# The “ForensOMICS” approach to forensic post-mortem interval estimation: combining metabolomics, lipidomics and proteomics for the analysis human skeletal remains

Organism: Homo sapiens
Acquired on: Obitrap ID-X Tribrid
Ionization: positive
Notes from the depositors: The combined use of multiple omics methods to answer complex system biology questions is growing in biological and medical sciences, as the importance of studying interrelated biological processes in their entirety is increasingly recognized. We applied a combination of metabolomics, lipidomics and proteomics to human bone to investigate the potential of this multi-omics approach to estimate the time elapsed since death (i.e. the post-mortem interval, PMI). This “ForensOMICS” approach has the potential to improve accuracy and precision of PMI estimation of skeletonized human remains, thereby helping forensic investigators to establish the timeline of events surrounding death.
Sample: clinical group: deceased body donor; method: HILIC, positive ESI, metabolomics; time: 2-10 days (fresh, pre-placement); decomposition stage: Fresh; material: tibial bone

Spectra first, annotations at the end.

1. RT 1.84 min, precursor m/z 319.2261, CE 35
> 67.0539 (31) C5H7+
> 71.0851 (58) C5H11+
> 81.0694 (34) C6H9+
> 89.0592 (100)
> 91.0537 (38) C7H7+
> 93.0694 (31) C7H9+
> 95.0850 (33) C7H11+
> 105.0693 (49) C8H9+
> 109.1007 (31) C8H13+
> 119.0850 (37) C9H11+
> 145.1007 (38) C11H13+
> 151.0959 (41)
> 301.2146 (71) C20H29O2+ (H2O lost)
> 319.2264 (48) C20H31O3+ (precursor)
2. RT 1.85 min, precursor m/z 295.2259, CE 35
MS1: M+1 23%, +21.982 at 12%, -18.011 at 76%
> 67.0539 (98) C5H7+
> 69.0695 (39) C5H9+
> 71.0851 (36) C5H11+
> 79.0538 (47) C6H7+
> 81.0695 (100) C6H9+
> 91.0538 (44) C7H7+
> 93.0694 (73) C7H9+
> 95.0850 (73) C7H11+
> 105.0694 (41) C8H9+
> 107.0850 (48) C8H11+
> 109.1006 (40) C8H13+
> 119.0850 (38) C9H11+
> 151.1111 (33) C10H15O+
> 277.2153 (78) C18H29O2+ (H2O lost)
3. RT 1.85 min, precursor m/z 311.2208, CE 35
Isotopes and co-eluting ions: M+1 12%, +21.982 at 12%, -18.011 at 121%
> 67.0539 (67) C5H7+
> 69.0695 (42) C5H9+
> 71.0851 (43) C5H11+
> 79.0539 (53) C6H7+
> 81.0695 (74) C6H9+
> 93.0694 (46) C7H9+
> 95.0487 (44) C6H7O+
> 95.0850 (76) C7H11+
> 105.0693 (51) C8H9+
> 107.0850 (47) C8H11+
> 109.1007 (41) C8H13+
> 123.0799 (45) C8H11O+
> 275.1997 (64) C18H27O2+ (2 H2O lost)
> 293.2101 (100) C18H29O3+ (H2O lost)
4. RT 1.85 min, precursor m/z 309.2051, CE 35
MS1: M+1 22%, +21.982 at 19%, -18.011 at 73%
> 59.0488 (54)
> 67.0539 (63) C5H7+
> 69.0695 (43) C5H9+
> 79.0538 (78) C6H7+
> 81.0695 (82) C6H9+
> 93.0694 (100) C7H9+
> 95.0851 (43) C7H11+
> 101.0228 (73)
> 105.0693 (53) C8H9+
> 107.0849 (44) C8H11+
> 121.1006 (80) C9H13+
> 133.1007 (46) C10H13+
> 139.0748 (76) C8H11O2+
> 273.1841 (54) C18H25O2+ (2 H2O lost)
5. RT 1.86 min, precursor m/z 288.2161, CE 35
> 58.0285 (8) C2H4NO+
> 70.0283 (8) C3H4NO+
> 72.0440 (13) C3H6NO+
> 75.9920 (5)
> 88.0388 (100) C3H6NO2+
> 100.0388 (20) C4H6NO2+
> 128.1066 (13) C7H14NO+
> 151.1101 (5) C10H15O+
> 170.8365 (5)
> 200.1273 (7) C10H18NO3+ (C5H12O lost)
> 206.8875 (7)
> 215.1658 (5)
6. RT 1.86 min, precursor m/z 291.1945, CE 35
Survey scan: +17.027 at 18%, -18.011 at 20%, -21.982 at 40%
> 67.0539 (53) C5H7+
> 71.0852 (40)
> 79.0540 (47) C6H7+
> 81.0694 (65) C6H9+
> 91.0538 (44) C7H7+
> 93.0693 (68) C7H9+
> 95.0850 (39) C7H11+
> 105.0694 (46) C8H9+
> 107.0852 (42) C8H11+
> 109.0644 (34) C7H9O+
> 119.0849 (51) C9H11+
> 131.0849 (47) C10H11+
> 273.1836 (100) C18H25O2+ (H2O lost)
> 291.1945 (60) C18H27O3+ (precursor)
7. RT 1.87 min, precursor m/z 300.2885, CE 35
> 57.0696 (45) C4H9+
> 62.0597 (100) C2H8NO+
> 71.0852 (23) C5H11+
> 83.0038 (18)
> 89.0592 (46)
> 95.0852 (25) C7H11+
> 133.0849 (23)
> 237.2206 (20) C16H29O+ (C2H9NO lost)
> 282.2053 (31)
> 283.2625 (29) C18H35O2+ (NH3 lost)
> 288.8397 (23)
> 300.2881 (25) C18H38NO2+ (precursor)
8. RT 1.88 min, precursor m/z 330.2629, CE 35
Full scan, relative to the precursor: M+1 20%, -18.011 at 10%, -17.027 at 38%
> 67.0538 (52) C5H7+
> 71.0851 (39) C5H11+
> 79.0538 (29) C6H7+
> 81.0695 (57) C6H9+
> 83.0851 (28) C6H11+
> 93.0694 (48) C7H9+
> 95.0850 (37) C7H11+
> 97.1007 (43) C7H13+
> 107.0850 (32) C8H11+
> 109.1007 (27) C8H13+
> 125.0955 (43) C8H13O+
> 189.1114 (45) C9H17O4+
> 277.2152 (100) C18H29O2+ (2 H2O + NH3 lost)
> 295.2258 (28) C18H31O3+ (H2O + NH3 lost)
9. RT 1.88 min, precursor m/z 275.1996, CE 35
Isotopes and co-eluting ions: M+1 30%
> 79.0539 (27) C6H7+
> 81.0695 (34) C6H9+
> 91.0538 (36) C7H7+
> 93.0695 (44) C7H9+
> 105.0693 (42) C8H9+
> 119.0850 (30) C9H11+
> 131.0849 (50) C10H11+
> 133.1007 (30) C10H13+
> 145.1005 (39) C11H13+
> 147.1162 (24) C11H15+
> 159.1161 (31) C12H15+
> 215.1788 (47) C16H23+ (C2H4O2 lost)
> 257.1891 (19) C18H25O+ (H2O lost)
> 275.1997 (100) C18H27O2+ (precursor)
10. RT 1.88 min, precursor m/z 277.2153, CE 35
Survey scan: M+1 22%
> 67.0539 (54) C5H7+
> 79.0538 (53) C6H7+
> 81.0695 (66) C6H9+
> 91.0538 (40) C7H7+
> 93.0694 (91) C7H9+
> 95.0851 (40) C7H11+
> 105.0694 (36) C8H9+
> 107.0850 (50) C8H11+
> 119.0850 (30) C9H11+
> 121.1007 (34) C9H13+
> 133.1006 (34) C10H13+
> 135.1163 (46) C10H15+
> 147.1162 (30) C11H15+
> 277.2154 (100) C18H29O2+ (precursor)
11. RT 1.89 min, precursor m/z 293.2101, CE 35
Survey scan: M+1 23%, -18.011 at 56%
> 67.0538 (56) C5H7+
> 79.0538 (61) C6H7+
> 81.0695 (75) C6H9+
> 91.0538 (55) C7H7+
> 93.0695 (49) C7H9+
> 95.0487 (67) C6H7O+
> 95.0851 (84) C7H11+
> 101.0593 (76) C5H9O2+
> 105.0694 (57) C8H9+
> 107.0850 (56) C8H11+
> 123.0799 (42) C8H11O+
> 149.0955 (47) C10H13O+
> 275.1996 (98) C18H27O2+ (H2O lost)
> 293.2103 (100) C18H29O3+ (precursor)
12. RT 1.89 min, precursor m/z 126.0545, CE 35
> 53.0383 (10) C4H5+ (C2H3NO2 lost)
> 54.0336 (3) C3H4N+ (C3H4O2 lost)
> 55.0539 (3) C4H7+ (C2HNO2 lost)
> 56.0492 (6) C3H6N+ (C3H2O2 lost)
> 57.0332 (2) C3H5O+ (C3H3NO lost)
> 68.9967 (2) C3HO2+ (C3H7N lost)
> 70.0647 (2) C4H8N+ (C2O2 lost)
> 71.0124 (8) C3H3O2+ (C3H5N lost)
> 80.0491 (4) C5H6N+ (CH2O2 lost)
> 81.0331 (7) C5H5O+ (CH3NO lost)
> 98.0595 (2) C5H8NO+ (CO lost)
> 108.0438 (3) C6H6NO+ (H2O lost)
> 109.0278 (4) C6H5O2+ (NH3 lost)
> 126.0544 (100) C6H8NO2+ (precursor)

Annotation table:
1 (319.2261): The ion is C20H31O3+. (p = 1.00).
Chance of each structure: 12% Prostaglandin A1, CCCCCC(O)C=CC1C=CC(=O)C1CCCCCCC(=O)O as [M+H-H2O]+; 5% CCCCCC(=O)C=CC#CCCC1CC1CCCCC(=O)O as [M+H]+; 83% none of these
2 (295.2259): The ion is C18H31O3+. (p = 1.00)
3 (311.2208): The ion is C18H31O4+.
4 (309.2051): Level 3: related to FA 18:3;O, with +O -H2 (+13.9793 Da). (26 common, 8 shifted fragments) That gives C18H28O4 ([M+H]+). The formula is firmer than the structure.
5 (288.2161): The ion is C15H30NO4+. (p = 0.99)
6 (291.1945): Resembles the [M+H-2H2O]+ spectrum of FA 18:2;O3 (m/z 293.2111); the precursor differs by -H2. (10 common, 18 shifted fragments) That gives C18H27O3+. The formula is firmer than the structure.
7 (300.2885): N-acylethanolamine; NAE 16:0; C18H37NO2; [M+H]+.
8 (330.2629): The ion is C18H36NO4+. (p = 1.00)
9 (275.1996): The ion is C18H27O2+. (p = 1.00) Possibly an in-source product of 3.
10 (277.2153): The ion is C18H29O2+.
11 (293.2101): The ion is C18H29O3+. (p = 1.00)
12 (126.0545): C6H8NO2+; most likely C6H7NO2 as [M+H]+. No structure assigned.
Chance of each structure for C6H7NO2 [M+H]+: 6% 2-methyl-4H-1,4-oxazepin-5-one, CC1=CNC(=O)C=CO1; 4% Cc1occc(=O)c1N (in silico); 3% Cc1c(N)occc1=O (in silico); 87% none of these
